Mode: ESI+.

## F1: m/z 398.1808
215.1070 (34, C14H15O2+), 229.1225 (32, C15H17O2+), 243.1015 (35), 257.1174 (41, C16H17O3+), 261.1130 (30, C15H17O4+), 275.1282 (45, C16H19O4+), 285.1129 (45, C17H17O4+), 289.1074 (28, C16H17O5+), 289.1437 (33, C17H21O4+), 303.1232 (72, C17H19O5+), 306.1002 (28), 317.1389 (45, C18H21O5+), 321.1340 (44, C17H21O6+), 331.1181 (50, C18H19O6+), 335.1496 (61, C18H23O6+), 338.1252 (26, C16H20NO7+), 345.1334 (36, C19H21O6+), 349.1290 (70, C18H21O7+), 363.1445 (100, C19H23O7+), 366.1204 (40), 366.1616 (43), 381.1545 (83, C19H25O8+)
Interpretation: Composition C19H28NO8+; not identified further. It comes off at 5.9 min.

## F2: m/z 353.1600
159.0807 (47, C11H11O+), 173.0965 (62, C12H13O+), 187.0754 (54, C12H11O2+), 187.1116 (61, C13H15O+), 201.0909 (64, C13H13O2+), 215.1070 (86, C14H15O2+), 219.1015 (55, C13H15O3+), 229.1221 (74, C15H17O2+), 233.0811 (42, C13H13O4+), 233.1173 (60, C14H17O3+), 243.1023 (60, C15H15O3+), 247.0957 (53), 247.1338 (53, C15H19O3+), 257.1173 (54, C16H17O3+), 261.1123 (52, C15H17O4+), 275.1281 (100, C16H19O4+), 289.1439 (43, C17H21O4+), 293.1395 (51, C16H21O5+), 303.1232 (70, C17H19O5+), 321.1357 (61), 335.1502 (54, C18H23O6+), 353.1600 (70, precursor)
Interpretation: Ion C18H25O7+, likely [M+H]+ of C18H24O7; structure open. It comes off at 6.2 min.

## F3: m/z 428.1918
227.1076 (36, C15H15O2+), 245.1176 (31, C15H17O3+), 255.1025 (41), 269.1179 (29, C17H17O3+), 273.1129 (57), 287.1283 (45, C17H19O4+), 301.1076 (46, C17H17O5+), 315.1236 (68, C18H19O5+), 319.1180 (43, C17H19O6+), 333.0970 (32, C17H17O7+), 333.1339 (89, C18H21O6+), 343.1176 (39, C19H19O6+), 347.1127 (32, C18H19O7+), 347.1499 (34, C19H23O6+), 351.1447 (39, C18H23O7+), 361.1291 (82, C19H21O7+), 365.1613 (42, C19H25O7+), 375.1432 (39, C20H23O7+), 379.1014 (32), 379.1400 (74, C19H23O8+), 393.1564 (100, C20H25O8+), 411.1707 (40)
Interpretation: Ion C20H30NO9+, likely [M+NH4]+ of C20H26O9; structure open. It comes off at 5.8 min.

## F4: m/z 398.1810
215.1070 (30, C14H15O2+), 229.1231 (24, C15H17O2+), 243.1025 (28), 257.1179 (33, C16H17O3+), 260.0946 (26), 275.1284 (29, C16H19O4+), 278.1037 (26, C14H16NO5+), 285.1125 (38, C17H17O4+), 292.1195 (27, C15H18NO5+), 303.1233 (58, C17H19O5+), 306.0984 (24), 317.1389 (41, C18H21O5+), 320.1147 (40, C16H18NO6+), 321.1343 (31, C17H21O6+), 331.1182 (50, C18H19O6+), 335.1494 (38, C18H23O6+), 338.1249 (30, C16H20NO7+), 349.1290 (56, C18H21O7+), 363.1444 (100, C19H23O7+), 366.1187 (44), 366.1570 (35), 381.1565 (74, C19H25O8+)
Interpretation: Composition C19H28NO8+; not identified further. It comes off at 5.5 min.

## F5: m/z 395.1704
201.0912 (44, C13H13O2+), 215.1072 (57, C14H15O2+), 229.0866 (47, C14H13O3+), 229.1226 (57, C15H17O2+), 239.1073 (45), 243.1017 (51, C15H15O3+), 257.0815 (40), 257.1177 (56, C16H17O3+), 271.1334 (54, C17H19O3+), 275.1288 (38, C16H19O4+), 285.1124 (55, C17H17O4+), 289.1082 (39, C16H17O5+), 289.1442 (45, C17H21O4+), 299.1284 (66, C18H19O4+), 303.1242 (47, C17H19O5+), 317.1024 (47, C17H17O6+), 317.1395 (83, C18H21O5+), 335.1137 (39, C17H19O7+), 345.1343 (65, C19H21O6+), 363.1487 (58), 377.1616 (54), 395.1731 (100, precursor)
Interpretation: Ion C20H27O8+, likely [M+H]+ of C20H26O8; structure open. It comes off at 6.1 min.

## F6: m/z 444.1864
215.1070 (38, C14H15O2+), 229.0865 (40, C14H13O3+), 243.1021 (47, C15H15O3+), 261.1119 (39, C15H17O4+), 271.0970 (52), 289.1076 (78), 299.0922 (43, C17H15O5+), 303.1234 (54, C17H19O5+), 317.1023 (76, C17H17O6+), 321.1336 (50, C17H21O6+), 331.1179 (61, C18H19O6+), 335.1128 (53, C17H19O7+), 349.1287 (100, C18H21O7+), 363.1070 (39, C18H19O8+), 363.1451 (42, C19H23O7+), 367.1395 (50, C18H23O8+), 377.1215 (89), 381.1565 (43, C19H25O8+), 391.1338 (39), 395.1335 (100, C19H23O9+), 409.1471 (84), 427.1595 (42, C20H27O10+)
Interpretation: Composition C20H30NO10+; not identified further. It comes off at 6.0 min.

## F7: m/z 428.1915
227.1076 (32, C15H15O2+), 231.1020 (33, C14H15O3+), 245.1181 (36, C15H17O3+), 255.1020 (40), 259.0969 (30), 273.1126 (60), 283.0970 (28, C17H15O4+), 287.1284 (49, C17H19O4+), 301.1076 (53, C17H17O5+), 305.1388 (35, C17H21O5+), 315.1233 (60, C18H19O5+), 319.1181 (41, C17H19O6+), 333.0969 (30, C17H17O7+), 333.1339 (81, C18H21O6+), 347.1497 (41, C19H23O6+), 351.1445 (46, C18H23O7+), 361.1286 (79, C19H21O7+), 365.1604 (49, C19H25O7+), 375.1421 (28), 379.1400 (87, C19H23O8+), 393.1539 (100, C20H25O8+), 411.1673 (56)
Interpretation: Ion C20H30NO9+, likely [M+NH4]+ of C20H26O9; structure open. It comes off at 6.2 min.

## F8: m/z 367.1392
157.1013 (26, C12H13+), 173.0962 (26, C12H13O+), 201.0910 (40, C13H13O2+), 215.1071 (34, C14H15O2+), 219.1019 (26, C13H15O3+), 229.0863 (41, C14H13O3+), 229.1225 (28, C15H17O2+), 243.1017 (36, C15H15O3+), 243.1382 (28, C16H19O2+), 247.0960 (28, C14H15O4+), 261.1119 (34, C15H17O4+), 271.1335 (28, C17H19O3+), 275.0929 (28, C15H15O5+), 289.1080 (55, C16H17O5+), 289.1441 (31, C17H21O4+), 307.1195 (32), 317.1029 (28, C17H17O6+), 317.1401 (29), 335.1174 (37), 335.1591 (29), 349.1287 (29, C18H21O7+), 367.1382 (100, precursor)
Interpretation: Composition C18H23O8+; not identified further. It comes off at 5.6 min.

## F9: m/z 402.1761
201.0916 (34, C13H13O2+), 205.0866 (34, C12H13O3+), 219.1020 (44, C13H15O3+), 229.0864 (34), 233.0813 (34), 233.1173 (31, C14H17O3+), 247.0970 (54), 261.1129 (47, C15H17O4+), 265.1072 (33, C14H17O5+), 275.0918 (50, C15H15O5+), 279.1234 (36, C15H19O5+), 289.1076 (62, C16H17O5+), 293.1028 (46, C15H17O6+), 307.1181 (100, C16H19O6+), 321.1337 (41, C17H21O6+), 325.1290 (62, C16H21O7+), 335.1133 (70, C17H19O7+), 339.1449 (47, C17H23O7+), 349.1284 (33, C18H21O7+), 353.1238 (71, C17H21O8+), 367.1395 (87, C18H23O8+), 385.1487 (46, C18H25O9+)
Interpretation: Ion C18H28NO9+, likely [M+NH4]+ of C18H24O9; structure open. It comes off at 5.7 min.

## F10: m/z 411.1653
199.1124 (44, C14H15O+), 213.0913 (64, C14H13O2+), 227.1070 (73, C15H15O2+), 229.1223 (44, C15H17O2+), 231.1018 (60, C14H15O3+), 241.0855 (46), 241.1226 (52, C16H17O2+), 245.1174 (55, C15H17O3+), 255.1023 (64), 259.0963 (53, C15H15O4+), 269.1175 (44, C17H17O3+), 273.1127 (88, C16H17O4+), 283.0970 (44, C17H15O4+), 287.1281 (68, C17H19O4+), 301.1079 (75, C17H17O5+), 315.1234 (83, C18H19O5+), 319.1190 (62, C17H19O6+), 333.1345 (100, C18H21O6+), 361.1295 (71, C19H21O7+), 379.1427 (72), 393.1556 (43, C20H25O8+), 411.1674 (88, precursor)
Interpretation: Composition C20H27O9+; not identified further. It comes off at 6.0 min.

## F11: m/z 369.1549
157.1014 (37, C12H13+), 161.0965 (39, C11H13O+), 173.0962 (36, C12H13O+), 175.0754 (38, C11H11O2+), 185.0967 (42, C13H13O+), 189.0914 (59, C12H13O2+), 203.0703 (36, C12H11O3+), 203.1073 (56, C13H15O2+), 213.0914 (52), 217.0865 (56, C13H13O3+), 231.1021 (80, C14H15O3+), 245.1179 (70, C15H17O3+), 249.1119 (43, C14H17O4+), 259.0971 (73, C15H15O4+), 263.1282 (48, C15H19O4+), 273.1126 (73, C16H17O4+), 277.1077 (62, C15H17O5+), 291.1233 (100, C16H19O5+), 309.1351 (41), 319.1185 (62, C17H19O6+), 337.1317 (52), 351.1455 (47, C18H23O7+)
Interpretation: Ion C18H25O8+, likely [M+H]+ of C18H24O8; structure open. It comes off at 6.0 min.

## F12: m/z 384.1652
181.0865 (32, C10H13O3+), 201.0913 (31, C13H13O2+), 243.1020 (31, C15H15O3+), 261.1123 (37, C15H17O4+), 274.1093 (39), 289.1074 (55, C16H17O5+), 289.1439 (30, C17H21O4+), 292.1194 (46, C15H18NO5+), 303.1592 (30), 306.1358 (43), 307.1182 (39, C16H19O6+), 317.1025 (35, C17H17O6+), 321.1337 (52, C17H21O6+), 324.1451 (39, C16H22NO6+), 331.1545 (34), 334.1307 (37), 335.1133 (51, C17H19O7+), 349.1281 (78, C18H21O7+), 349.1656 (52), 352.1402 (70, C17H22NO7+), 367.1398 (100, C18H23O8+), 384.1659 (49, precursor)
Interpretation: Composition C18H26NO8+; not identified further. It comes off at 5.6 min.

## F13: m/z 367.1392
157.1013 (37, C12H13+), 173.0963 (43, C12H13O+), 187.1118 (38, C13H15O+), 201.0915 (54, C13H13O2+), 215.1068 (52, C14H15O2+), 229.0864 (55, C14H13O3+), 229.1226 (48, C15H17O2+), 243.1025 (48, C15H15O3+), 243.1385 (44, C16H19O2+), 247.0959 (47), 257.1179 (37, C16H17O3+), 261.1121 (50, C15H17O4+), 271.1334 (51, C17H19O3+), 275.0919 (41, C15H15O5+), 275.1285 (38, C16H19O4+), 289.1078 (73, C16H17O5+), 289.1441 (53, C17H21O4+), 307.1189 (43, C16H19O6+), 317.1393 (51), 335.1143 (50, C17H19O7+), 349.1654 (37), 367.1384 (100, precursor)
Interpretation: Composition C18H23O8+; not identified further. It comes off at 6.1 min.

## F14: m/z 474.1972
241.0871 (41, C15H13O3+), 259.0971 (63, C15H15O4+), 273.1129 (47), 287.0919 (60), 291.1231 (40, C16H19O5+), 301.1078 (79), 305.1022 (44), 315.1234 (47, C18H19O5+), 319.1177 (68), 329.1021 (50, C18H17O6+), 333.0973 (44), 333.1341 (43, C18H21O6+), 337.1291 (42, C17H21O7+), 347.1129 (89, C18H19O7+), 361.1288 (57, C19H21O7+), 365.1238 (76, C18H21O8+), 379.1388 (100, C19H23O8+), 389.1182 (41), 393.1609 (44), 407.1315 (84), 425.1426 (76), 439.1555 (55)
Interpretation: Ion C21H32NO11+, likely [M+NH4]+ of C21H28O11; structure open. It comes off at 6.4 min.

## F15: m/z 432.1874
249.1129 (36, C14H17O4+), 259.0974 (42), 263.0933 (36), 273.1126 (36, C16H17O4+), 277.1078 (64), 287.0921 (42, C16H15O5+), 291.1227 (49, C16H19O5+), 305.1026 (75, C16H17O6+), 309.1338 (35, C16H21O6+), 319.1178 (59, C17H19O6+), 323.1130 (61, C16H19O7+), 333.0974 (42, C17H17O7+), 337.1289 (100, C17H21O7+), 347.1129 (35, C18H19O7+), 351.1084 (38, C17H19O8+), 351.1430 (36, C18H23O7+), 355.1403 (46, C17H23O8+), 365.1239 (70, C18H21O8+), 369.1568 (36), 379.1388 (40, C19H23O8+), 383.1357 (65, C18H23O9+), 397.1509 (74, C19H25O9+)
Interpretation: Ion C19H30NO10+, likely [M+NH4]+ of C19H26O10; structure open. It comes off at 5.8 min.

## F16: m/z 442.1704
269.1178 (53, C17H17O3+), 287.0920 (50), 287.1280 (51, C17H19O4+), 301.1075 (51, C17H17O5+), 301.1439 (57, C18H21O4+), 315.1233 (71, C18H19O5+), 319.1179 (48, C17H19O6+), 329.1393 (87, C19H21O5+), 333.0974 (46, C17H17O7+), 333.1344 (51, C18H21O6+), 347.1123 (72, C18H19O7+), 347.1500 (100, C19H23O6+), 357.1338 (46), 365.1208 (55), 375.1065 (51), 375.1452 (87), 379.1368 (47), 389.1616 (45), 393.1173 (78, C19H21O9+), 393.1564 (72), 407.1325 (68), 407.1711 (97)
Interpretation: Ion C20H28NO10+, likely [M+NH4]+ of C20H24O10; structure open. It comes off at 6.1 min.

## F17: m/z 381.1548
157.1015 (29, C12H13+), 173.0964 (35, C12H13O+), 187.1120 (34, C13H15O+), 201.0912 (39, C13H13O2+), 215.1069 (56, C14H15O2+), 225.0918 (29), 229.0864 (38, C14H13O3+), 229.1226 (44, C15H17O2+), 243.1019 (57, C15H15O3+), 257.1178 (52, C16H17O3+), 261.1115 (36), 271.0970 (40, C16H15O4+), 275.1285 (44, C16H19O4+), 285.1124 (44, C17H17O4+), 289.1080 (42, C16H17O5+), 303.1237 (76, C17H19O5+), 317.1400 (30, C18H21O5+), 321.1365 (33), 331.1190 (40, C18H19O6+), 349.1322 (57), 363.1452 (41, C19H23O7+), 381.1551 (100, precursor)
Interpretation: Ion C19H25O8+, likely [M+H]+ of C19H24O8; structure open. It comes off at 6.0 min.

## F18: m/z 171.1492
83.0857 (13, C6H11+), 89.0711 (74, C3H9N2O+), 171.1494 (100, precursor)
Interpretation: Ion C9H19N2O+, likely [M+H]+ of C9H18N2O; structure open. It comes off at 5.6 min.
Ranked candidates for C9H18N2O [M+H]+: 2-amino-N-cyclohexylpropanamide, CC(N)C(=O)NC1CCCCC1, p=8%; 2-(methylamino)-N-(1-methylcyclopentyl)acetamide, CNCC(=O)NC1(C)CCCC1, p=4%; 1-Cyclohexyl-3-ethylurea, CCNC(=O)NC1CCCCC1, p=4%; other, p=84%

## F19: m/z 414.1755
215.1070 (29, C14H15O2+), 231.1020 (30, C14H15O3+), 259.0969 (48), 273.1125 (60, C16H17O4+), 287.0917 (36, C16H15O5+), 291.1229 (44, C16H19O5+), 301.1074 (60, C17H17O5+), 301.1441 (30, C18H21O4+), 305.1022 (44, C16H17O6+), 305.1388 (32, C17H21O5+), 319.1179 (86, C17H19O6+), 333.1334 (48, C18H21O6+), 337.1297 (58, C17H21O7+), 347.1128 (74, C18H19O7+), 351.1444 (65, C18H23O7+), 361.1281 (39, C19H21O7+), 361.1664 (30), 365.1237 (85, C18H21O8+), 379.1392 (100, C19H23O8+), 379.1775 (35), 382.1520 (32), 397.1486 (61, C19H25O9+)
Interpretation: Ion C19H28NO9+, likely [M+NH4]+ of C19H24O9; structure open. It comes off at 5.6 min.

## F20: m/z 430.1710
231.1021 (43, C14H15O3+), 247.0968 (44, C14H15O4+), 261.1127 (43, C15H17O4+), 275.0919 (57), 289.1075 (58, C16H17O5+), 303.0868 (60, C16H15O6+), 303.1233 (45, C17H19O5+), 307.1178 (43, C16H19O6+), 317.1024 (52, C17H17O6+), 317.1392 (51, C18H21O5+), 321.0974 (54, C16H17O7+), 335.1129 (100, C17H19O7+), 335.1501 (48, C18H23O6+), 349.1285 (44, C18H21O7+), 353.1230 (55, C17H21O8+), 363.1073 (69, C18H19O8+), 363.1456 (63), 367.1389 (49, C18H23O8+), 381.1184 (89, C18H21O9+), 395.1265 (67), 395.1715 (44), 413.1369 (42)
Interpretation: Ion C19H28NO10+, likely [M+NH4]+ of C19H24O10; structure open. It comes off at 5.9 min.

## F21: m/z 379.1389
213.0912 (18, C14H13O2+), 227.1070 (19, C15H15O2+), 241.0862 (15, C15H13O3+), 241.1227 (21, C16H17O2+), 255.1020 (15, C16H15O3+), 255.1383 (18, C17H19O2+), 259.0965 (16, C15H15O4+), 269.1179 (15, C17H17O3+), 273.1129 (21, C16H17O4+), 273.1491 (17, C17H21O3+), 283.1335 (19, C18H19O3+), 287.0925 (15, C16H15O5+), 287.1285 (18, C17H19O4+), 301.1077 (21, C17H17O5+), 301.1443 (26, C18H21O4+), 319.1183 (19, C17H19O6+), 329.1393 (21), 347.1139 (18, C18H19O7+), 347.1541 (18), 361.1288 (15, C19H21O7+), 361.1665 (17), 379.1378 (100, precursor)
Interpretation: Composition C19H23O8+; not identified further. It comes off at 6.2 min.

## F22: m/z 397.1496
213.0914 (47, C14H13O2+), 215.1069 (46, C14H15O2+), 217.0861 (58, C13H13O3+), 231.1022 (71, C14H15O3+), 241.0865 (39), 245.0811 (41, C14H13O4+), 259.0971 (77, C15H15O4+), 259.1332 (43, C16H19O3+), 273.1126 (60, C16H17O4+), 277.1075 (43, C15H17O5+), 287.0921 (58, C16H15O5+), 287.1282 (46, C17H19O4+), 291.1235 (52, C16H19O5+), 301.1077 (47, C17H17O5+), 301.1442 (52, C18H21O4+), 305.1031 (51, C16H17O6+), 319.1180 (75, C17H19O6+), 319.1543 (47, C18H23O5+), 337.1292 (40, C17H21O7+), 347.1127 (40, C18H19O7+), 365.1208 (47), 397.1477 (100, precursor)
Interpretation: Ion C19H25O9+, likely [M+H]+ of C19H24O9; structure open. It comes off at 6.3 min.

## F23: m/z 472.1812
271.0973 (48), 285.1126 (44), 289.1077 (39, C16H17O5+), 299.0926 (41), 299.1286 (45, C18H19O4+), 303.1234 (38, C17H19O5+), 317.1028 (58), 331.1181 (53, C18H19O6+), 345.0973 (60, C18H17O7+), 345.1345 (40, C19H21O6+), 359.1128 (58, C19H19O7+), 359.1504 (50, C20H23O6+), 363.1049 (41), 377.1240 (100, C19H21O8+), 377.1618 (45), 391.1405 (46, C20H23O8+), 395.1335 (46, C19H23O9+), 405.1117 (69), 405.1671 (45), 409.1522 (39), 423.1230 (78), 437.1339 (50)
Interpretation: Ion C21H30NO11+, likely [M+NH4]+ of C21H26O11; structure open. It comes off at 5.8 min.

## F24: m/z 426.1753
215.1072 (33, C14H15O2+), 257.1179 (39, C16H17O3+), 271.0970 (50), 285.1122 (45, C17H17O4+), 303.1233 (48, C17H19O5+), 313.1075 (54, C18H17O5+), 331.1183 (84, C18H19O6+), 331.1548 (35, C19H23O5+), 334.1302 (41, C17H20NO6+), 345.1336 (49, C19H21O6+), 348.1465 (45), 349.1294 (54, C18H21O7+), 359.1127 (55, C19H19O7+), 363.1444 (57, C19H23O7+), 366.1586 (39), 376.1430 (42), 377.1218 (87), 391.1391 (100, C20H23O8+), 391.1780 (48), 394.1523 (89), 408.1658 (42, C20H26NO8+), 409.1451 (64)
Interpretation: Composition C20H28NO9+; not identified further. It comes off at 5.6 min.

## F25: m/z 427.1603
187.0755 (54, C12H11O2+), 201.0913 (59, C13H13O2+), 215.1069 (58, C14H15O2+), 229.0864 (67, C14H13O3+), 243.1020 (82, C15H15O3+), 257.0809 (61), 261.1114 (60), 271.0971 (95), 275.0922 (58, C15H15O5+), 275.1268 (53), 285.1127 (65, C17H17O4+), 289.1078 (100, C16H17O5+), 299.0917 (52, C17H15O5+), 303.1232 (73, C17H19O5+), 317.1026 (99, C17H17O6+), 317.1387 (56, C18H21O5+), 331.1180 (75, C18H19O6+), 331.1550 (57, C19H23O5+), 335.1142 (69, C17H19O7+), 349.1288 (99, C18H21O7+), 377.1199 (80), 395.1315 (57)
Interpretation: Ion C20H27O10+, likely [M+H]+ of C20H26O10; structure open. It comes off at 6.1 min.

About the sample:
Source given for the study: environmental samples
Acquired on: Q Exactive
This injection: setting: Station M; extract: solid phase extraction (PPL), methanol; method: C18 reverse phase, Q Exactive, positive ESI; material: dissolved organic matter from seawater (PPL extract)
Dataset: Lab ETNP 2017 and 2018
Repository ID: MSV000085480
